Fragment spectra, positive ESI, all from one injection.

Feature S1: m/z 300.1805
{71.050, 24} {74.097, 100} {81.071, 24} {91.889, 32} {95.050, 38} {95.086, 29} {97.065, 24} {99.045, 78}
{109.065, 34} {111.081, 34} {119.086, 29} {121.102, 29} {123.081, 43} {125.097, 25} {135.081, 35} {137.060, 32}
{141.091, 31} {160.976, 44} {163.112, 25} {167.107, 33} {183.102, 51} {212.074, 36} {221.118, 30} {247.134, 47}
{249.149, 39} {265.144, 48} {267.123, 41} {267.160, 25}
Ion formula C15H26NO5+; adduct and structure open. Confidence 1.00. Elutes at 2.7 min.
Assigned peaks: 71.050 C4H7O+; 81.071 C6H9+; 95.050 C6H7O+; 95.086 C7H11+; 97.065 C6H9O+; 99.045 C5H7O2+; 109.065 C7H9O+ (loss of C8H17NO4); 111.081 C7H11O+ (loss of C8H15NO4); 119.086 C9H11+ (loss of C6H15NO5); 121.102 C9H13+ (loss of C6H13NO5); 123.081 C8H11O+ (loss of C7H15NO4); 125.097 C8H13O+ (loss of C7H13NO4); 135.081 C9H11O+ (loss of C6H15NO4); 137.060 C8H9O2+ (loss of C7H17NO3); 141.091 C8H13O2+ (loss of C7H13NO3); 163.112 C11H15O+ (loss of C4H11NO4); 167.107 C10H15O2+ (loss of C5H11NO3); 183.102 C10H15O3+ (loss of C5H11NO2); 221.118 C13H17O3+ (loss of C2H9NO2); 247.134 C15H19O3+ (loss of 2 H2O + NH3); 265.144 C15H21O4+ (loss of H2O + NH3)

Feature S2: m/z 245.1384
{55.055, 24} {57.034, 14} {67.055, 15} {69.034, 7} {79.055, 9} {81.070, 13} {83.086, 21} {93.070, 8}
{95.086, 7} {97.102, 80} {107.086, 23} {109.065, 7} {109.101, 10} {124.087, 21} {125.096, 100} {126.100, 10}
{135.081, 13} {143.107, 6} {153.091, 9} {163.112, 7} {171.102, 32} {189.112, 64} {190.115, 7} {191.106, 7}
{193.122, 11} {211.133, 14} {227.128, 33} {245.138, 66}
Ion formula C12H21O5+; adduct and structure open. Confidence 0.99. Elutes at 2.8 min.
Assigned peaks: 55.055 C4H7+ (loss of C8H14O5); 57.034 C3H5O+ (loss of C9H16O4); 67.055 C5H7+ (loss of C7H14O5); 69.034 C4H5O+ (loss of C8H16O4); 79.055 C6H7+ (loss of C6H14O5); 81.070 C6H9+ (loss of C6H12O5); 83.086 C6H11+ (loss of C6H10O5); 93.070 C7H9+ (loss of C5H12O5); 95.086 C7H11+ (loss of C5H10O5); 97.102 C7H13+ (loss of C5H8O5); 107.086 C8H11+ (loss of C4H10O5); 109.065 C7H9O+ (loss of C5H12O4); 109.101 C8H13+ (loss of C4H8O5); 125.096 C8H13O+ (loss of C4H8O4); 135.081 C9H11O+ (loss of C3H10O4); 143.107 C8H15O2+ (loss of C4H6O3); 153.091 C9H13O2+ (loss of C3H8O3); 163.112 C11H15O+ (loss of CH6O4); 171.102 C9H15O3+ (loss of C3H6O2); 189.112 C9H17O4+ (loss of C3H4O); 191.106 C12H15O2+ (loss of 3 H2O); 227.128 C12H19O4+ (loss of H2O); 245.138 C12H21O5+ precursor

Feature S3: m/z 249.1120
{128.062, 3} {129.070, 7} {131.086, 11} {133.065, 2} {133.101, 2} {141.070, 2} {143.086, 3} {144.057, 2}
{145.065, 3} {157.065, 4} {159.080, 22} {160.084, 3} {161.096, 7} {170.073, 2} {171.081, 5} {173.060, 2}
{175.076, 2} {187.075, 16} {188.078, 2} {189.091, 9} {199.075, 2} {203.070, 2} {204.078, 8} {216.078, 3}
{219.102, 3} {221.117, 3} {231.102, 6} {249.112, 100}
Ion formula C14H17O4+; adduct and structure open. Confidence 1.00. Elutes at 2.6 min.
Assigned peaks: 128.062 C10H8+•; 129.070 C10H9+ (loss of C4H8O4); 131.086 C10H11+ (loss of C4H6O4); 133.065 C9H9O+ (loss of C5H8O3); 133.101 C10H13+ (loss of C4H4O4); 141.070 C11H9+ (loss of C3H8O4); 143.086 C11H11+ (loss of C3H6O4); 145.065 C10H9O+ (loss of C4H8O3); 157.065 C11H9O+ (loss of C3H8O3); 159.080 C11H11O+ (loss of C3H6O3); 161.096 C11H13O+ (loss of C3H4O3); 170.073 C12H10O+•; 171.081 C12H11O+ (loss of C2H6O3); 173.060 C11H9O2+ (loss of C3H8O2); 175.076 C11H11O2+ (loss of C3H6O2); 187.075 C12H11O2+ (loss of C2H6O2); 189.091 C12H13O2+ (loss of C2H4O2); 199.075 C13H11O2+ (loss of CH6O2); 203.070 C12H11O3+ (loss of C2H6O); 204.078 C12H12O3+•; 216.078 C13H12O3+•; 219.102 C13H15O3+ (loss of CH2O); 221.117 C13H17O3+ (loss of CO); 231.102 C14H15O3+ (loss of H2O); 249.112 C14H17O4+ precursor

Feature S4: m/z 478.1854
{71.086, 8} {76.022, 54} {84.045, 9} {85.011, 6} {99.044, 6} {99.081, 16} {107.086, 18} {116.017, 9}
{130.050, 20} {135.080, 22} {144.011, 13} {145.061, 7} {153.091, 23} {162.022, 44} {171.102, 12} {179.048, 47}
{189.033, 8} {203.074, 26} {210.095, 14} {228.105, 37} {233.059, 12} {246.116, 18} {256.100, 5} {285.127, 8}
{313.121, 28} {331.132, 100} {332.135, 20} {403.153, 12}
C19H32N3O9S+; most likely C19H31N3O9S as [M+H]+. No structure assigned. Confidence 0.98. Elutes at 2.9 min.
Assigned peaks: 71.086 C5H11+; 76.022 C2H6NS+; 84.045 C4H6NO+; 85.011 C4H5S+; 99.044 C5H7O2+; 99.081 C6H11O+; 107.086 C8H11+; 116.017 C4H6NOS+; 130.050 C5H8NO3+; 135.080 C9H11O+; 144.011 C5H6NO2S+; 145.061 C5H9N2O3+; 153.091 C9H13O2+; 162.022 C5H8NO3S+; 171.102 C9H15O3+; 179.048 C5H11N2O3S+; 203.074 C9H15O3S+; 210.095 C11H16NOS+; 228.105 C11H18NO2S+; 233.059 C8H13N2O4S+; 256.100 C12H18NO3S+; 285.127 C13H21N2O3S+ (loss of C6H11NO6); 313.121 C14H21N2O4S+ (loss of C5H11NO5); 331.132 C14H23N2O5S+ (loss of C5H9NO4)
Candidates for C19H31N3O9S [M+H]+, with the chance of each: CCCCCC(=O)C(CC(=O)O)SCC(NC(=O)CCC(N)C(=O)O)C(=O)NCC(=O)O (in silico) 5%; NC(CCC(=O)NC(CSC1CC(=O)OC1CCCCCO)C(=O)NCC(=O)O)C(=O)O (in silico) 4%; CCCCCC(=O)CC(SCC(NC(=O)CCC(N)C(=O)O)C(=O)NCC(=O)O)C(=O)O (in silico) 3%; something else 88%

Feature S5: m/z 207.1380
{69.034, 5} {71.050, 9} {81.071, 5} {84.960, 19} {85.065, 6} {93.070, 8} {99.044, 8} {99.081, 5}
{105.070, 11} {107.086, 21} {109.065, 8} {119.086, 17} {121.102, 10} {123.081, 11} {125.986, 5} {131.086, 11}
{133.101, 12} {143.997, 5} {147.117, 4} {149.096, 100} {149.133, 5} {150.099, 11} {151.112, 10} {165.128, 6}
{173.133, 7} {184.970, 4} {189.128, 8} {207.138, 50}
Ion formula C13H19O2+; adduct and structure open. May be an in-source fragment. Confidence 1.00. Elutes at 2.5 min.
Assigned peaks: 69.034 C4H5O+ (loss of C9H14O); 71.050 C4H7O+ (loss of C9H12O); 81.071 C6H9+ (loss of C7H10O2); 85.065 C5H9O+ (loss of C8H10O); 93.070 C7H9+ (loss of C6H10O2); 99.044 C5H7O2+ (loss of C8H12); 99.081 C6H11O+ (loss of C7H8O); 105.070 C8H9+ (loss of C5H10O2); 107.086 C8H11+ (loss of C5H8O2); 109.065 C7H9O+ (loss of C6H10O); 119.086 C9H11+ (loss of C4H8O2); 121.102 C9H13+ (loss of C4H6O2); 123.081 C8H11O+ (loss of C5H8O); 131.086 C10H11+ (loss of C3H8O2); 133.101 C10H13+ (loss of C3H6O2); 147.117 C11H15+ (loss of C2H4O2); 149.096 C10H13O+ (loss of C3H6O); 149.133 C11H17+ (loss of C2H2O2); 151.112 C10H15O+ (loss of C3H4O); 165.128 C11H17O+ (loss of C2H2O); 189.128 C13H17O+ (loss of H2O); 207.138 C13H19O2+ precursor

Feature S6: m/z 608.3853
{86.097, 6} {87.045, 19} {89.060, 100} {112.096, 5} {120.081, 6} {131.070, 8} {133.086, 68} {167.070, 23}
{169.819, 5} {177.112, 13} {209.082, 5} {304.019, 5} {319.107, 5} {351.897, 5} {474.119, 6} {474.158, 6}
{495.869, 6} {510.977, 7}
Best structure, with high confidence: HO-PEG13-OH, OCCOCCOCCOCCOCCOCCOCCOCCOCCOCCOCCOCCOCCO (C26H54O14, [M+NH4]+). Class: Organooxygen compounds. Confidence 0.93. Elutes at 2.8 min.
Assigned peaks: 87.045 C4H7O2+; 89.060 C4H9O2+; 131.070 C6H11O3+; 133.086 C6H13O3+; 167.070 C9H11O3+; 177.112 C8H17O4+; 209.082 C11H13O4+
Candidates for C26H54O14 [M+NH4]+, with the chance of each: HO-PEG13-OH, OCCOCCOCCOCCOCCOCCOCCOCCOCCOCCOCCOCCOCCO 93%; something else 7%

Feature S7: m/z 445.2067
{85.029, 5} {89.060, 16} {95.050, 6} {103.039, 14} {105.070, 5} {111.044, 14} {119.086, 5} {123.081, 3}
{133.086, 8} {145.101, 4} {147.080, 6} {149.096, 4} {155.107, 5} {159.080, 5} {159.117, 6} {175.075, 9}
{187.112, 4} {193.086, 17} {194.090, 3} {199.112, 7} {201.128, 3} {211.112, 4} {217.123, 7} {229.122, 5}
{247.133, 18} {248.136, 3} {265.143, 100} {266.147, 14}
[M+H]+ of C21H32O10; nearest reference CC(C=CC1(O)C2(C)COC1(C)CC(OC1OC(CO)C(O)C(O)C1O)C2)=CC(=O)O, or a close isomer. Compound class: Lipids and lipid-like molecules > Prenol lipids. Elutes at 2.5 min.
Assigned peaks: 85.029 C4H5O2+; 95.050 C6H7O+; 105.070 C8H9+; 111.044 C6H7O2+; 119.086 C9H11+; 123.081 C8H11O+; 145.101 C11H13+; 147.080 C10H11O+; 149.096 C10H13O+; 159.080 C11H11O+; 159.117 C12H15+; 175.075 C11H11O2+; 187.112 C13H15O+; 193.086 C11H13O3+; 199.112 C14H15O+; 201.128 C14H17O+; 211.112 C15H15O+; 217.123 C14H17O2+; 229.122 C15H17O2+; 247.133 C15H19O3+ (loss of C6H14O7); 265.143 C15H21O4+ (loss of C6H12O6)

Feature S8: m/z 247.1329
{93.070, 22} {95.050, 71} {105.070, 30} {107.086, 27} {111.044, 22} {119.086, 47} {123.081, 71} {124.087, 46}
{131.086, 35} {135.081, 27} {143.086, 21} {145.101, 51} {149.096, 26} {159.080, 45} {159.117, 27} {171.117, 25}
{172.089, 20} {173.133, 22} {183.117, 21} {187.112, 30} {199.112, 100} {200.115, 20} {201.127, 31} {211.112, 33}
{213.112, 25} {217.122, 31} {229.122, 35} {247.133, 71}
Ion formula C15H19O3+; adduct and structure open. Confidence 1.00. Elutes at 2.5 min.
Assigned peaks: 93.070 C7H9+ (loss of C8H10O3); 95.050 C6H7O+ (loss of C9H12O2); 105.070 C8H9+ (loss of C7H10O3); 107.086 C8H11+ (loss of C7H8O3); 111.044 C6H7O2+ (loss of C9H12O); 119.086 C9H11+ (loss of C6H8O3); 123.081 C8H11O+ (loss of C7H8O2); 131.086 C10H11+ (loss of C5H8O3); 135.081 C9H11O+ (loss of C6H8O2); 143.086 C11H11+ (loss of C4H8O3); 145.101 C11H13+ (loss of C4H6O3); 149.096 C10H13O+ (loss of C5H6O2); 159.080 C11H11O+ (loss of C4H8O2); 159.117 C12H15+ (loss of C3H4O3); 171.117 C13H15+ (loss of C2H4O3); 172.089 C12H12O+•; 173.133 C13H17+ (loss of C2H2O3); 183.117 C14H15+ (loss of CH2O2 + H2O); 187.112 C13H15O+ (loss of C2H4O2); 199.112 C14H15O+ (loss of CH4O2); 201.127 C14H17O+ (loss of CH2O2); 211.112 C15H15O+ (loss of 2 H2O); 217.122 C14H17O2+ (loss of CH2O); 229.122 C15H17O2+ (loss of H2O); 247.133 C15H19O3+ precursor

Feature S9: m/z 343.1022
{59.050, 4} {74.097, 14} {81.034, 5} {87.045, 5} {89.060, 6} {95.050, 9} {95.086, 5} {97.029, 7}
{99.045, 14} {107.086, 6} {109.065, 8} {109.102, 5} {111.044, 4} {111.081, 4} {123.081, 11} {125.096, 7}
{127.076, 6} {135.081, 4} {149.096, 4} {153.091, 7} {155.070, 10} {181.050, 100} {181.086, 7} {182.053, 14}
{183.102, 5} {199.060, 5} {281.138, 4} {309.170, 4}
C15H19O9+; most likely C15H18O9 as [M+H]+. No structure assigned. Confidence 0.80. Elutes at 2.8 min.
Assigned peaks: 59.050 C3H7O+; 81.034 C5H5O+; 87.045 C4H7O2+; 89.060 C4H9O2+; 95.050 C6H7O+; 95.086 C7H11+; 97.029 C5H5O2+; 99.045 C5H7O2+; 107.086 C8H11+; 109.065 C7H9O+; 109.102 C8H13+; 111.081 C7H11O+; 123.081 C8H11O+; 125.096 C8H13O+; 127.076 C7H11O2+; 135.081 C9H11O+; 149.096 C10H13O+ (loss of C5H6O8); 153.091 C9H13O2+ (loss of C6H6O7); 155.070 C8H11O3+ (loss of C7H8O6); 181.050 C9H9O4+ (loss of C6H10O5); 181.086 C10H13O3+ (loss of C5H6O6); 183.102 C10H15O3+ (loss of C5H4O6); 199.060 C9H11O5+ (loss of C6H8O4)

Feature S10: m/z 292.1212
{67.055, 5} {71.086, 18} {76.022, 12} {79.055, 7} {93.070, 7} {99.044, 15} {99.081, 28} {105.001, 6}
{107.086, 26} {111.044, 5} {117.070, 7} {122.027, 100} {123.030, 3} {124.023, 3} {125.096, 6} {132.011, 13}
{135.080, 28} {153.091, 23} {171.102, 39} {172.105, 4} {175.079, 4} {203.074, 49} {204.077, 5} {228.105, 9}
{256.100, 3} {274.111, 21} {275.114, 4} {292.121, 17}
C12H22NO5S+; most likely C12H21NO5S as [M+H]+. No structure assigned. Class: Carboxylic acids and derivatives. Confidence 0.99. Elutes at 2.8 min.
Assigned peaks: 67.055 C5H7+; 71.086 C5H11+; 76.022 C2H6NS+; 79.055 C6H7+; 93.070 C7H9+ (loss of C5H13NO5S); 99.044 C5H7O2+ (loss of C7H15NO3S); 99.081 C6H11O+ (loss of C6H11NO4S); 105.001 C3H5O2S+ (loss of C9H17NO3); 107.086 C8H11+ (loss of C4H11NO5S); 111.044 C6H7O2+ (loss of C6H15NO3S); 117.070 C9H9+ (loss of C3H13NO5S); 122.027 C3H8NO2S+ (loss of C9H14O3); 125.096 C8H13O+ (loss of C4H9NO4S); 132.011 C4H6NO2S+ (loss of C8H16O3); 135.080 C9H11O+ (loss of C3H11NO4S); 153.091 C9H13O2+ (loss of C3H9NO3S); 171.102 C9H15O3+ (loss of C3H7NO2S); 203.074 C9H15O3S+ (loss of C3H7NO2); 228.105 C11H18NO2S+ (loss of CH2O2 + H2O); 274.111 C12H20NO4S+ (loss of H2O); 292.121 C12H22NO5S+ precursor

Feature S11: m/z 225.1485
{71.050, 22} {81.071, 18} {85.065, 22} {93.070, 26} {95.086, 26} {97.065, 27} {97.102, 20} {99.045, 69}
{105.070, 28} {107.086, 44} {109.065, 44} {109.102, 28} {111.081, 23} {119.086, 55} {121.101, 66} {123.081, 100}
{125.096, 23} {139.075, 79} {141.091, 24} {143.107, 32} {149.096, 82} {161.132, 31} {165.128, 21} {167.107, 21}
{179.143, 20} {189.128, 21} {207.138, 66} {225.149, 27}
Ion formula C13H21O3+; adduct and structure open. Confidence 1.00. Elutes at 2.5 min.
Assigned peaks: 71.050 C4H7O+ (loss of C9H14O2); 81.071 C6H9+ (loss of C7H12O3); 85.065 C5H9O+ (loss of C8H12O2); 93.070 C7H9+ (loss of C6H12O3); 95.086 C7H11+ (loss of C6H10O3); 97.065 C6H9O+ (loss of C7H12O2); 97.102 C7H13+ (loss of C6H8O3); 99.045 C5H7O2+ (loss of C8H14O); 105.070 C8H9+ (loss of C5H12O3); 107.086 C8H11+ (loss of C5H10O3); 109.065 C7H9O+ (loss of C6H12O2); 109.102 C8H13+ (loss of C5H8O3); 111.081 C7H11O+ (loss of C6H10O2); 119.086 C9H11+ (loss of C4H10O3); 121.101 C9H13+ (loss of C4H8O3); 123.081 C8H11O+ (loss of C5H10O2); 125.096 C8H13O+ (loss of C5H8O2); 139.075 C8H11O2+ (loss of C5H10O); 141.091 C8H13O2+ (loss of C5H8O); 143.107 C8H15O2+ (loss of C5H6O); 149.096 C10H13O+ (loss of C3H8O2); 161.132 C12H17+ (loss of CH2O2 + H2O); 165.128 C11H17O+ (loss of C2H4O2); 167.107 C10H15O2+ (loss of C3H6O); 179.143 C12H19O+ (loss of CH2O2); 189.128 C13H17O+ (loss of 2 H2O); 207.138 C13H19O2+ (loss of H2O); 225.149 C13H21O3+ precursor

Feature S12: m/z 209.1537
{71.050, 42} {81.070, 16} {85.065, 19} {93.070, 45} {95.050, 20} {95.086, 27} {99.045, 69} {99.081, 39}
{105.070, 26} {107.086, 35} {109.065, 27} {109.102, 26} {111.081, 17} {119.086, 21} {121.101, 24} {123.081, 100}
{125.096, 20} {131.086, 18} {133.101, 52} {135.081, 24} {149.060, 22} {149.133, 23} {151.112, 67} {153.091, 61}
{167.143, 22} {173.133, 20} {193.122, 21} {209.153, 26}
Ion formula C13H21O2+; adduct and structure open. Confidence 1.00. Elutes at 2.7 min.
Assigned peaks: 71.050 C4H7O+ (loss of C9H14O); 81.070 C6H9+ (loss of C7H12O2); 85.065 C5H9O+ (loss of C8H12O); 93.070 C7H9+ (loss of C6H12O2); 95.050 C6H7O+ (loss of C7H14O); 95.086 C7H11+ (loss of C6H10O2); 99.045 C5H7O2+ (loss of C8H14); 99.081 C6H11O+ (loss of C7H10O); 105.070 C8H9+ (loss of C5H12O2); 107.086 C8H11+ (loss of C5H10O2); 109.065 C7H9O+ (loss of C6H12O); 109.102 C8H13+ (loss of C5H8O2); 111.081 C7H11O+ (loss of C6H10O); 119.086 C9H11+ (loss of C4H10O2); 121.101 C9H13+ (loss of C4H8O2); 123.081 C8H11O+ (loss of C5H10O); 125.096 C8H13O+ (loss of C5H8O); 131.086 C10H11+ (loss of C3H10O2); 133.101 C10H13+ (loss of C3H8O2); 135.081 C9H11O+ (loss of C4H10O); 149.133 C11H17+ (loss of C2H4O2); 151.112 C10H15O+ (loss of C3H6O); 153.091 C9H13O2+ (loss of C4H8); 167.143 C11H19O+ (loss of C2H2O); 173.133 C13H17+ (loss of 2 H2O); 193.122 C12H17O2+ (loss of CH4); 209.153 C13H21O2+ precursor

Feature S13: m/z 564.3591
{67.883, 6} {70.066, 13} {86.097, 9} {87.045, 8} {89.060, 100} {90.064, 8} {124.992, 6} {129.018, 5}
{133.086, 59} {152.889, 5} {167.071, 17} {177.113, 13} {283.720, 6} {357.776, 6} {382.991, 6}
Best structure, with high confidence: dodecaethylene glycol, OCCOCCOCCOCCOCCOCCOCCOCCOCCOCCOCCOCCO (C24H50O13, [M+NH4]+). Class: Organooxygen compounds. Confidence 0.92. Elutes at 2.7 min.
Assigned peaks: 87.045 C4H7O2+; 89.060 C4H9O2+; 129.018 C5H5O4+; 133.086 C6H13O3+; 167.071 C9H11O3+; 177.113 C8H17O4+
Candidates for C24H50O13 [M+NH4]+, with the chance of each: dodecaethylene glycol, OCCOCCOCCOCCOCCOCCOCCOCCOCCOCCOCCOCCO 92%; something else 8%

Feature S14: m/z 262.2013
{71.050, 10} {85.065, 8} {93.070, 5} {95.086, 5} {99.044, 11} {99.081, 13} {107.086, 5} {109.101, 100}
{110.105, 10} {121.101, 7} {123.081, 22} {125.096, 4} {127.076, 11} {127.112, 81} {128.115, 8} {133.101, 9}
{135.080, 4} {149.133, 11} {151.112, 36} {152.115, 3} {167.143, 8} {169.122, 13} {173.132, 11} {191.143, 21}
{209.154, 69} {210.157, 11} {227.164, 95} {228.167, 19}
C13H28NO4+; most likely C13H24O4 as [M+NH4]+. No structure assigned. Confidence 0.99. Elutes at 2.8 min.
Assigned peaks: 71.050 C4H7O+ (loss of C9H21NO3); 85.065 C5H9O+ (loss of C8H19NO3); 93.070 C7H9+ (loss of C6H19NO4); 95.086 C7H11+ (loss of C6H17NO4); 99.044 C5H7O2+ (loss of C8H21NO2); 99.081 C6H11O+ (loss of C7H17NO3); 107.086 C8H11+ (loss of C5H17NO4); 109.101 C8H13+ (loss of C5H15NO4); 121.101 C9H13+ (loss of C4H15NO4); 123.081 C8H11O+ (loss of C5H17NO3); 127.076 C7H11O2+ (loss of C6H17NO2); 127.112 C8H15O+ (loss of C5H13NO3); 133.101 C10H13+ (loss of C3H15NO4); 149.133 C11H17+ (loss of C2H11NO4); 151.112 C10H15O+ (loss of C3H13NO3); 167.143 C11H19O+ (loss of C2H9NO3); 169.122 C10H17O2+ (loss of C3H11NO2); 173.132 C13H17+ (loss of H11NO4); 191.143 C13H19O+ (loss of H9NO3); 209.154 C13H21O2+ (loss of 2 H2O + NH3); 227.164 C13H23O3+ (loss of H2O + NH3)
Candidates for C13H24O4 [M+NH4]+, with the chance of each: CC(=O)CCC(O)C1(C)CCC(C(C)(C)O)O1 11%; something else 89%

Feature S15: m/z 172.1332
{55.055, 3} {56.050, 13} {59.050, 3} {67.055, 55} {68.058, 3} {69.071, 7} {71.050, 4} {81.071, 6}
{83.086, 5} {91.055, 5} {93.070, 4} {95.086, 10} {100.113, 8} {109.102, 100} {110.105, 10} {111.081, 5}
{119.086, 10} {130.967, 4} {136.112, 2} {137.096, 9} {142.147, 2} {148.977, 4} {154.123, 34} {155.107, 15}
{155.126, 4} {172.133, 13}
Ion formula C9H18NO2+; adduct and structure open. Confidence 1.00. Elutes at 2.5 min.
Assigned peaks: 67.055 C5H7+ (loss of C4H11NO2); 69.071 C5H9+ (loss of C4H9NO2); 81.071 C6H9+ (loss of C3H9NO2); 83.086 C6H11+ (loss of C3H7NO2); 91.055 C7H7+ (loss of C2H11NO2); 93.070 C7H9+ (loss of C2H9NO2); 95.086 C7H11+ (loss of C2H7NO2); 109.102 C8H13+ (loss of CH5NO2); 111.081 C7H11O+ (loss of C2H7NO); 119.086 C9H11+ (loss of 2 H2O + NH3); 137.096 C9H13O+ (loss of H2O + NH3); 154.123 C9H16NO+ (loss of H2O); 155.107 C9H15O2+ (loss of NH3); 172.133 C9H18NO2+ precursor

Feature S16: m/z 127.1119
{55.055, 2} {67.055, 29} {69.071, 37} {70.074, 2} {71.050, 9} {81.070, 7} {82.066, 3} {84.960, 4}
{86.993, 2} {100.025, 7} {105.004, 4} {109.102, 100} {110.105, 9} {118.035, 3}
Ion formula C8H15O+; adduct and structure open. Confidence 1.00. Elutes at 2.9 min.
Assigned peaks: 67.055 C5H7+ (loss of C3H8O); 69.071 C5H9+ (loss of C3H6O); 71.050 C4H7O+ (loss of C4H8); 81.070 C6H9+ (loss of C2H6O); 109.102 C8H13+ (loss of H2O)
Candidates for C8H14O [M+H]+, with the chance of each: sulcatone, CC(=O)CCC=C(C)C 17%; 5-Octen-2-one, CCC=CCCC(C)=O 5%; 5-Methyl-5-hepten-2-one, CC=C(C)CCC(C)=O 5%; something else 73%

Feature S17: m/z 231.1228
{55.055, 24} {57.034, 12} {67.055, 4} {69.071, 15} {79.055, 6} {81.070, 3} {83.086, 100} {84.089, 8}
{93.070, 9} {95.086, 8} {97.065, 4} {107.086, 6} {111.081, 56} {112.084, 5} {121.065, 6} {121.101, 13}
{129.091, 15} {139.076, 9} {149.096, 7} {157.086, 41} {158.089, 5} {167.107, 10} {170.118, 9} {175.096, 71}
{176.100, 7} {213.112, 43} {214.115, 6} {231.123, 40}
C11H19O5+; most likely C11H18O5 as [M+H]+. No structure assigned. Confidence 0.89. Elutes at 2.6 min.
Assigned peaks: 55.055 C4H7+ (loss of C7H12O5); 57.034 C3H5O+ (loss of C8H14O4); 69.071 C5H9+ (loss of C6H10O5); 79.055 C6H7+ (loss of C5H12O5); 83.086 C6H11+ (loss of C5H8O5); 93.070 C7H9+ (loss of C4H10O5); 95.086 C7H11+ (loss of C4H8O5); 107.086 C8H11+ (loss of C3H8O5); 111.081 C7H11O+ (loss of C4H8O4); 121.065 C8H9O+ (loss of C3H10O4); 121.101 C9H13+ (loss of C2H6O5); 129.091 C7H13O2+ (loss of C4H6O3); 139.076 C8H11O2+ (loss of C3H8O3); 149.096 C10H13O+ (loss of CH6O4); 157.086 C8H13O3+ (loss of C3H6O2); 167.107 C10H15O2+ (loss of CH2O2 + H2O); 175.096 C8H15O4+ (loss of C3H4O); 213.112 C11H17O4+ (loss of H2O); 231.123 C11H19O5+ precursor
Candidates for C11H18O5 [M+H]+, with the chance of each: 8-(oxiran-2-ylmethoxy)-8-oxooctanoic acid, O=C(O)CCCCCCC(=O)OCC1CO1 28%; something else 72%

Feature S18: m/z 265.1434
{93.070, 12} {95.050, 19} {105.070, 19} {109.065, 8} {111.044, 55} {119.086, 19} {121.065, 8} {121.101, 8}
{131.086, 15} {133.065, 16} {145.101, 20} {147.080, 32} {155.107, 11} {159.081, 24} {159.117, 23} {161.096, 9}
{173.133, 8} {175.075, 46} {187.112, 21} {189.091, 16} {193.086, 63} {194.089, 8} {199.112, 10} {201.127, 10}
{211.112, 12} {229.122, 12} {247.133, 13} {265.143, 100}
Ion formula C15H21O4+; adduct and structure open. Confidence 1.00. Elutes at 2.5 min.
Assigned peaks: 93.070 C7H9+ (loss of C8H12O4); 95.050 C6H7O+ (loss of C9H14O3); 105.070 C8H9+ (loss of C7H12O4); 109.065 C7H9O+ (loss of C8H12O3); 111.044 C6H7O2+ (loss of C9H14O2); 119.086 C9H11+ (loss of C6H10O4); 121.065 C8H9O+ (loss of C7H12O3); 121.101 C9H13+ (loss of C6H8O4); 131.086 C10H11+ (loss of C5H10O4); 133.065 C9H9O+ (loss of C6H12O3); 145.101 C11H13+ (loss of C4H8O4); 147.080 C10H11O+ (loss of C5H10O3); 155.107 C9H15O2+ (loss of C6H6O2); 159.081 C11H11O+ (loss of C4H10O3); 159.117 C12H15+ (loss of C3H6O4); 161.096 C11H13O+ (loss of C4H8O3); 173.133 C13H17+ (loss of C2H4O4); 175.075 C11H11O2+ (loss of C4H10O2); 187.112 C13H15O+ (loss of C2H6O3); 189.091 C12H13O2+ (loss of C3H8O2); 193.086 C11H13O3+ (loss of C4H8O); 199.112 C14H15O+ (loss of CH6O3); 201.127 C14H17O+ (loss of CH2O2 + H2O); 211.112 C15H15O+ (loss of 3 H2O); 229.122 C15H17O2+ (loss of 2 H2O); 247.133 C15H19O3+ (loss of H2O); 265.143 C15H21O4+ precursor

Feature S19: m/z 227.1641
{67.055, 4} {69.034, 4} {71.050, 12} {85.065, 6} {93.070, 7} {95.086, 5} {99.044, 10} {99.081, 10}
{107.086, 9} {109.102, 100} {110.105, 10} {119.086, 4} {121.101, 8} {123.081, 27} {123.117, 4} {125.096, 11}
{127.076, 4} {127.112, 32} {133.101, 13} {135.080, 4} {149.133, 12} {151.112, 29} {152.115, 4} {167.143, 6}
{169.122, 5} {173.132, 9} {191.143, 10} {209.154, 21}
Ion formula C13H23O3+; adduct and structure open. Confidence 1.00. Elutes at 2.8 min.
Assigned peaks: 69.034 C4H5O+ (loss of C9H18O2); 71.050 C4H7O+ (loss of C9H16O2); 85.065 C5H9O+ (loss of C8H14O2); 93.070 C7H9+ (loss of C6H14O3); 95.086 C7H11+ (loss of C6H12O3); 99.044 C5H7O2+ (loss of C8H16O); 99.081 C6H11O+ (loss of C7H12O2); 107.086 C8H11+ (loss of C5H12O3); 109.102 C8H13+ (loss of C5H10O3); 119.086 C9H11+ (loss of C4H12O3); 121.101 C9H13+ (loss of C4H10O3); 123.081 C8H11O+ (loss of C5H12O2); 125.096 C8H13O+ (loss of C5H10O2); 127.076 C7H11O2+ (loss of C6H12O); 127.112 C8H15O+ (loss of C5H8O2); 133.101 C10H13+ (loss of C3H10O3); 149.133 C11H17+ (loss of C2H6O3); 151.112 C10H15O+ (loss of C3H8O2); 167.143 C11H19O+ (loss of C2H4O2); 169.122 C10H17O2+ (loss of C3H6O); 173.132 C13H17+ (loss of 3 H2O); 191.143 C13H19O+ (loss of 2 H2O); 209.154 C13H21O2+ (loss of H2O)

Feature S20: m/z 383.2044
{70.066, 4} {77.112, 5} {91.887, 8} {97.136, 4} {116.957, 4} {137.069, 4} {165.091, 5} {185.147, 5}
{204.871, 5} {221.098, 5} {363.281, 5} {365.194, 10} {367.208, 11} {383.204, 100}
No annotation. Elutes at 2.6 min.

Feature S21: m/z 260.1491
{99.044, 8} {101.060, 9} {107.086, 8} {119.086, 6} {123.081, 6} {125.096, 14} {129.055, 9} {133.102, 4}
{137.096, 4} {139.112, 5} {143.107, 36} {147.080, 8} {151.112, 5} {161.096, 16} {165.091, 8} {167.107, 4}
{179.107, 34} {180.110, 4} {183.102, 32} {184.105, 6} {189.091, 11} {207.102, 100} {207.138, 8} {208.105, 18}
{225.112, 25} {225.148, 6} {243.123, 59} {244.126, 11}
Ion formula C12H22NO5+; adduct and structure open. Confidence 1.00. Elutes at 2.8 min.
Assigned peaks: 99.044 C5H7O2+ (loss of C7H15NO3); 101.060 C5H9O2+ (loss of C7H13NO3); 107.086 C8H11+ (loss of C4H11NO5); 119.086 C9H11+ (loss of C3H11NO5); 123.081 C8H11O+ (loss of C4H11NO4); 125.096 C8H13O+ (loss of C4H9NO4); 129.055 C6H9O3+ (loss of C6H13NO2); 133.102 C10H13+ (loss of C2H9NO5); 137.096 C9H13O+ (loss of C3H9NO4); 139.112 C9H15O+ (loss of C3H7NO4); 143.107 C8H15O2+ (loss of C4H7NO3); 147.080 C10H11O+ (loss of C2H11NO4); 151.112 C10H15O+ (loss of C2H7NO4); 161.096 C11H13O+ (loss of CH9NO4); 165.091 C10H13O2+ (loss of C2H9NO3); 167.107 C10H15O2+ (loss of C2H7NO3); 179.107 C11H15O2+ (loss of CH7NO3); 183.102 C10H15O3+ (loss of C2H7NO2); 189.091 C12H13O2+ (loss of H9NO3); 207.102 C12H15O3+ (loss of 2 H2O + NH3); 225.112 C12H17O4+ (loss of H2O + NH3); 243.123 C12H19O5+ (loss of NH3)

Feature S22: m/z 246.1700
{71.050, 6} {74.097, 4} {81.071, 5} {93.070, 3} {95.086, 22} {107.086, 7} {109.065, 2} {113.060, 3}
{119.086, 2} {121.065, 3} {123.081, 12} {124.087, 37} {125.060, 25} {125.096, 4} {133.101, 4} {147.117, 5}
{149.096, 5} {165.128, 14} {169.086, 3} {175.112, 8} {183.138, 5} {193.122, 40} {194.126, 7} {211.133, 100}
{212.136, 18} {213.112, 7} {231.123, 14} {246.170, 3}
C12H24NO4+; most likely C12H20O4 as [M+NH4]+. No structure assigned. Confidence 0.99. Elutes at 2.8 min.
Assigned peaks: 71.050 C4H7O+ (loss of C8H17NO3); 81.071 C6H9+ (loss of C6H15NO4); 95.086 C7H11+ (loss of C5H13NO4); 107.086 C8H11+ (loss of C4H13NO4); 123.081 C8H11O+ (loss of C4H13NO3); 125.060 C7H9O2+ (loss of C5H15NO2); 125.096 C8H13O+ (loss of C4H11NO3); 147.117 C11H15+ (loss of CH9NO4); 149.096 C10H13O+ (loss of C2H11NO3); 165.128 C11H17O+ (loss of CH7NO3); 175.112 C12H15O+ (loss of H9NO3); 183.138 C11H19O2+ (loss of CH5NO2); 193.122 C12H17O2+ (loss of 2 H2O + NH3); 211.133 C12H19O3+ (loss of H2O + NH3); 246.170 C12H24NO4+ precursor

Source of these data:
Source: Homo sapiens
MS platform: Q Exactive
Study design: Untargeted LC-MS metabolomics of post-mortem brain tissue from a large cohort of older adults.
Material: brain tissue
Data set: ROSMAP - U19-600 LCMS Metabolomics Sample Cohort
